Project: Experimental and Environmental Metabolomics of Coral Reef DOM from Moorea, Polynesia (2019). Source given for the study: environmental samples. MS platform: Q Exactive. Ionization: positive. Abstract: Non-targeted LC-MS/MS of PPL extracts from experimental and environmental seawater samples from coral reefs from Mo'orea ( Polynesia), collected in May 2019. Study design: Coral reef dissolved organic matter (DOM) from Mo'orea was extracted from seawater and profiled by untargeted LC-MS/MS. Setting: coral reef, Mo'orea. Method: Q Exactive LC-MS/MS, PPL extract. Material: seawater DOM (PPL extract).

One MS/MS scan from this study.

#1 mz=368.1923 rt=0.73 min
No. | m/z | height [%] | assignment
1 | 100.0759 | 8 | C5H10NO+
2 | 102.0551 | 14 | C4H8NO2+
3 | 114.0916 | 12 | C6H12NO+
4 | 117.0548 | 10 | C5H9O3+
5 | 190.1077 | 28 | C8H16NO4+ (C7H14O5 lost)
6 | 204.1234 | 18 | C9H18NO4+ (C6H12O5 lost)
7 | 234.1340 | 12 | C10H20NO5+ (C5H10O4 lost)
8 | 248.1498 | 7 | C11H22NO5+ (C4H8O4 lost)
9 | 322.1869 | 11 | C14H28NO7+ (CH2O2 lost)
10 | 368.1940 | 100 | C15H30NO9+ (precursor)
What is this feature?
Best ion formula, uncertain: C15H30NO9+. Estimated probability 0.84.
